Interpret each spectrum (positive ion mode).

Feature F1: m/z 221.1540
> 67.0543 7.6 C5H7+ loss of C9H14O2
> 69.0699 4.3 C5H9+ loss of C9H12O2
> 79.0543 5.4 C6H7+ loss of C8H14O2
> 81.0700 14.1 C6H9+ loss of C8H12O2
> 91.0544 5.8 C7H7+ loss of C7H14O2
> 93.0701 14.7 C7H9+ loss of C7H12O2
> 95.0495 5.1 C6H7O+ loss of C8H14O
> 95.0858 21.1 C7H11+ loss of C7H10O2
> 97.0651 6.1 C6H9O+ loss of C8H12O
> 105.0701 9.5 C8H9+ loss of C6H12O2
> 107.0858 13.9 C8H11+ loss of C6H10O2
> 109.0650 6.0 C7H9O+ loss of C7H12O
> 109.1014 7.8 C8H13+ loss of C6H8O2
> 111.0806 3.6 C7H11O+ loss of C7H10O
> 119.0856 28.4 C9H11+ loss of C5H10O2
> 121.1013 12.4 C9H13+ loss of C5H8O2
> 123.0805 38.6
> 129.0700 4.5
> 133.1011 13.7 C10H13+ loss of C4H8O2
> 135.1169 8.3 C10H15+ loss of C4H6O2
> 137.0960 25.1 C9H13O+ loss of C5H8O
> 143.0856 3.8 C11H11+ loss of C3H10O2
> 147.0804 3.5 C10H11O+ loss of C4H10O
> 147.1168 9.9 C11H15+ loss of C3H6O2
> 151.1118 6.6 C10H15O+ loss of C4H6O
> 157.1012 3.3 C12H13+ loss of C2H8O2
> 159.1171 4.6 C12H15+ loss of C2H6O2
> 161.0961 5.8 C11H13O+ loss of C3H8O
> 161.1324 11.8 C12H17+ loss of C2H4O2
> 163.0388 4.1
> 175.1133 3.0
> 175.1481 50.1 C13H19+ loss of CH2O2
> 185.1323 35.3 C14H17+ loss of 2 H2O
> 193.1586 19.0 C13H21O+ loss of CO
> 203.1430 35.0 C14H19O+ loss of H2O
> 221.1537 100.0 precursor
ID: Composition C14H21O2+; not identified further. Confidence 1.00. tR 8.7 min.

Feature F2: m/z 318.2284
> 67.0543 9.9 C5H7+
> 69.0699 2.3
> 81.0700 13.6 C6H9+
> 83.0856 2.9
> 93.0701 4.6 C7H9+
> 95.0858 19.1 C7H11+
> 97.0651 4.4 C6H9O+
> 97.1014 2.6
> 107.0858 8.6 C8H11+
> 109.1014 8.6 C8H13+
> 111.0443 13.3 C6H7O2+
> 111.0808 2.6
> 115.0756 2.7
> 119.0857 2.3
> 125.0962 3.1
> 129.0910 3.1
> 131.0856 6.9 C10H11+ loss of C6H21NO5
> 133.1011 2.6
> 147.1169 5.2 C11H15+ loss of C5H17NO5
> 149.1325 9.3 C11H17+ loss of C5H15NO5
> 153.0911 8.5 C9H13O2+ loss of C7H19NO3
> 163.1483 4.8 C12H19+ loss of C4H13NO5
> 173.1324 71.9 C13H17+ loss of C3H15NO5
> 175.1481 16.5 C13H19+ loss of C3H13NO5
> 191.1429 52.4 C13H19O+ loss of C3H13NO4
> 193.1586 18.0 C13H21O+ loss of C3H11NO4
> 201.1274 4.1 C14H17O+ loss of C2H15NO4
> 209.1536 6.2 C13H21O2+ loss of C3H11NO3
> 219.1381 10.5 C14H19O2+ loss of C2H13NO3
> 223.1694 100.0 C14H23O2+ loss of C2H9NO3
> 225.1848 7.4 C14H25O2+ loss of C2H7NO3
> 237.1486 27.2 C14H21O3+ loss of C2H11NO2
> 251.1644 3.3
> 255.1591 7.1 C14H23O4+ loss of C2H9NO
> 269.1748 37.5 C15H25O4+ loss of CH7NO
> 301.2014 8.7 C16H29O5+ loss of NH3
ID: Composition C16H32NO5+; not identified further. Confidence 1.00. tR 8.7 min.

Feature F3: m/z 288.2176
> 57.0701 2.9
> 71.0856 2.2
> 81.0700 3.3
> 83.0856 2.6
> 88.0759 7.3
> 95.0858 4.9 C7H11+ loss of C8H19NO4
> 97.0651 2.1
> 97.1014 2.2
> 106.0866 12.3
> 107.0855 2.1
> 109.1014 3.0
> 119.0856 4.7 C9H11+ loss of C6H19NO4
> 123.0805 6.7
> 133.1011 2.8
> 137.0959 4.1 C9H13O+ loss of C6H17NO3
> 161.1326 2.6
> 175.1481 17.9 C13H19+ loss of C2H11NO4
> 185.1323 8.2 C14H17+ loss of CH13NO4
> 193.1585 16.5 C13H21O+ loss of C2H9NO3
> 203.1431 13.7 C14H19O+ loss of CH11NO3
> 211.1692 5.4 C13H23O2+ loss of C2H7NO2
> 221.1538 100.0 C14H21O2+ loss of CH9NO2
> 225.1851 2.1
> 239.1642 54.2 C14H23O3+ loss of CH7NO
> 253.1800 7.6 C15H25O3+ loss of H2O + NH3
> 257.1748 54.8 C14H25O4+ loss of CH5N
> 270.2792 2.6
> 271.1903 18.0 C15H27O4+ loss of NH3
ID: Composition C15H30NO4+; not identified further. Confidence 1.00. tR 8.7 min.

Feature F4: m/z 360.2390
> 81.0700 9.3 C6H9+
> 83.0857 5.4 C6H11+
> 95.0494 7.4 C6H7O+
> 95.0858 11.6 C7H11+
> 97.0651 9.0 C6H9O+
> 99.0444 8.7 C5H7O2+
> 101.0601 5.7 C5H9O2+
> 107.0859 5.8 C8H11+
> 109.0651 7.9 C7H9O+
> 109.1015 10.0 C8H13+
> 111.0444 6.8 C6H7O2+
> 111.0809 5.8 C7H11O+
> 113.0599 10.0 C6H9O2+
> 115.0754 8.4 C6H11O2+
> 119.0858 5.5 C9H11+
> 121.1015 7.5 C9H13+
> 123.0807 21.8
> 125.0962 6.6 C8H13O+
> 133.1013 5.4 C10H13+
> 135.1169 5.3 C10H15+
> 137.0960 5.8 C9H13O+
> 139.0748 5.2 C8H11O2+
> 141.0909 11.6 C8H13O2+
> 191.1064 5.9 C12H15O2+ loss of C6H19NO4
> 215.1438 7.1 C15H19O+ loss of C3H15NO5
> 219.1382 13.9
> 233.1540 19.3 C15H21O2+ loss of C3H13NO4
> 237.1491 6.9
> 251.1643 43.9 C15H23O3+ loss of C3H11NO3
> 261.1488 100.0 C16H21O3+ loss of C2H13NO3
> 265.1801 8.1 C16H25O3+ loss of C2H9NO3
> 279.1591 29.8 C16H23O4+ loss of C2H11NO2
> 293.1751 82.9 C17H25O4+ loss of CH9NO2
> 311.1861 15.5 C17H27O5+ loss of CH7NO
> 325.2014 10.9 C18H29O5+ loss of H2O + NH3
> 329.1968 13.7 C17H29O6+ loss of CH5N
ID: Ion C18H34NO6+, likely [M+NH4]+ of C18H30O6; structure open. Confidence 0.96. tR 8.7 min.

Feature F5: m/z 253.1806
> 57.0337 19.6 C3H5O+ loss of C12H20O2
> 67.0543 6.8 C5H7+ loss of C10H18O3
> 69.0699 5.9 C5H9+ loss of C10H16O3
> 71.0492 7.2 C4H7O+ loss of C11H18O2
> 81.0700 20.4 C6H9+ loss of C9H16O3
> 83.0856 7.6 C6H11+ loss of C9H14O3
> 85.0649 7.9 C5H9O+ loss of C10H16O2
> 93.0702 11.6 C7H9+ loss of C8H16O3
> 95.0494 5.3 C6H7O+ loss of C9H18O2
> 95.0858 27.6 C7H11+ loss of C8H14O3
> 97.0651 7.0 C6H9O+ loss of C9H16O2
> 105.0701 6.6 C8H9+ loss of C7H16O3
> 107.0858 12.2 C8H11+ loss of C7H14O3
> 109.1015 12.2 C8H13+ loss of C7H12O3
> 111.0808 7.8 C7H11O+ loss of C8H14O2
> 119.0857 13.0 C9H11+ loss of C6H14O3
> 121.1013 9.9 C9H13+ loss of C6H12O3
> 123.0805 11.8
> 123.1169 6.0 C9H15+ loss of C6H10O3
> 133.1012 13.5 C10H13+ loss of C5H12O3
> 135.1168 12.5 C10H15+ loss of C5H10O3
> 137.0960 7.1 C9H13O+ loss of C6H12O2
> 147.1169 8.6 C11H15+ loss of C4H10O3
> 149.1326 8.4 C11H17+ loss of C4H8O3
> 159.1168 5.7 C12H15+ loss of C3H10O3
> 161.1325 6.5 C12H17+ loss of C3H8O3
> 175.1481 17.4 C13H19+ loss of C2H6O3
> 185.1323 5.3 C14H17+ loss of CH8O3
> 189.1636 17.5 C14H21+ loss of CH2O2 + H2O
> 193.1587 10.6 C13H21O+ loss of C2H4O2
> 203.1434 9.4 C14H19O+ loss of CH6O2
> 221.1538 64.1 C14H21O2+ loss of CH4O
> 225.1851 49.4 C14H25O2+ loss of CO
> 235.1693 8.8 C15H23O2+ loss of H2O
> 239.1643 21.8 C14H23O3+ loss of CH2
> 253.1800 100.0 precursor
ID: Composition C15H25O3+; not identified further. Confidence 1.00. tR 8.7 min.

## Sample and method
Listed for the study as a whole: environmental samples, Synechococcus
Mass spectrometer: Q Exactive
Study design: An interlaboratory ring trial of non-targeted LC-MS/MS for dissolved organic matter. Seawater DOM extract was mixed with different proportions of Synechococcus algal extract and compared with an algae-only sample and a process blank with standards.
Material: marine DOM extract with 5 ug/mL algae extract added
Method: positive mode, Q Exactive, MS2 DDA
Data set: DOM LCMS Interlab Ring Trial - Lab 2
Keywords: Interlab DOM LCMS ring trial
MassIVE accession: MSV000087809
